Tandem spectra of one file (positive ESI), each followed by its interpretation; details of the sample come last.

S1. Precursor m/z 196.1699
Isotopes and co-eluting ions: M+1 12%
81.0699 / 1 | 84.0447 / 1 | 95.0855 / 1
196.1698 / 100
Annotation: Ion formula C12H22NO+; adduct and structure open. Retention time: 8.2 min. Energy setting: 30.
Peak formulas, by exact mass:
196.1698 C12H22NO+ precursor
95.0855 C7H11+
84.0447 C4H6NO+
81.0699 C6H9+

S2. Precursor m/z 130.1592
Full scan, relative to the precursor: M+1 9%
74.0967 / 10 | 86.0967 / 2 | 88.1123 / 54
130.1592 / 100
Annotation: Ion formula C8H20N+; adduct and structure open. Likely class: Organonitrogen compounds. Retention time: 8.2 min. Energy setting: 30.
Peak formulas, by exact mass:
130.1592 C8H20N+ precursor
88.1123 C5H14N+ loss of C3H6
74.0967 C4H12N+ loss of C4H8

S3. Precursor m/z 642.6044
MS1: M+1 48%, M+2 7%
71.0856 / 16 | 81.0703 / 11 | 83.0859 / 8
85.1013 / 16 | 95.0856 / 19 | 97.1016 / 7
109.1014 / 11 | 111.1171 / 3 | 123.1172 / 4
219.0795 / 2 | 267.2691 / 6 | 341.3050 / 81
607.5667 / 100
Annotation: DG 18:0_18:0, C39H76O5, [M+NH4]+; diacylglycerol by its class-specific fragments. Retention time: 8.2 min. Energy setting: 30.
Peak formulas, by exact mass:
607.5667 C39H75O4+ loss of H2O + NH3
341.3050 C21H41O3+
267.2691 C18H35O+
109.1014 C8H13+
97.1016 C7H13+
95.0856 C7H11+
85.1013 C6H13+
83.0859 C6H11+
81.0703 C6H9+
71.0856 C5H11+

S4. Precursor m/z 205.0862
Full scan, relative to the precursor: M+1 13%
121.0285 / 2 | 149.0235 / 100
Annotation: Ion formula C12H13O3+; adduct and structure open. Retention time: 8.2 min. Energy setting: 30.
Peak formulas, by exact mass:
149.0235 C8H5O3+ loss of C4H8

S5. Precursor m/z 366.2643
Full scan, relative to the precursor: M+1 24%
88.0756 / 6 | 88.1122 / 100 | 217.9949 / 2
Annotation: Best ion formula, uncertain: C21H36NO4+. Retention time: 8.2 min. Energy setting: 30.
Peak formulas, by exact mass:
88.1122 C5H14N+
88.0756 C4H10NO+

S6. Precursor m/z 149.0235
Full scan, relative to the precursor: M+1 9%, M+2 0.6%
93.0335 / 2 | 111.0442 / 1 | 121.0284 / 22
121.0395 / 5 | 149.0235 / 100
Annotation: Ion formula C8H5O3+; adduct and structure open. Retention time: 8.2 min. Energy setting: 30.
Peak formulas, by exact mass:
149.0235 C8H5O3+ precursor
121.0284 C7H5O2+ loss of CO
93.0335 C6H5O+ loss of C2O2

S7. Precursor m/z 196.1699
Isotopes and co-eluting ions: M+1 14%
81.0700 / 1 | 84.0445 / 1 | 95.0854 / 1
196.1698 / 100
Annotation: Ion formula C12H22NO+; adduct and structure open. Retention time: 8.2 min. Energy setting: 30.
Peak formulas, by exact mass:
196.1698 C12H22NO+ precursor
95.0854 C7H11+
84.0445 C4H6NO+
81.0700 C6H9+

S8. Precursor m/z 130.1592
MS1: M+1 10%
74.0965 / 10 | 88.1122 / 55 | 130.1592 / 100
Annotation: Ion formula C8H20N+; adduct and structure open. Likely class: Organonitrogen compounds. Retention time: 8.2 min. Energy setting: 30.
Peak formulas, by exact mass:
130.1592 C8H20N+ precursor
88.1122 C5H14N+ loss of C3H6
74.0965 C4H12N+ loss of C4H8

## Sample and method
Sample origin: Arabidopsis thaliana
Instrument: Thermo Q Exactive HF hybrid Orbitrap
Method: lipidomics, CSH C18, positive mode
Material: plant tissue
Project: Arabidopsis Nit1 knockout metabolomics
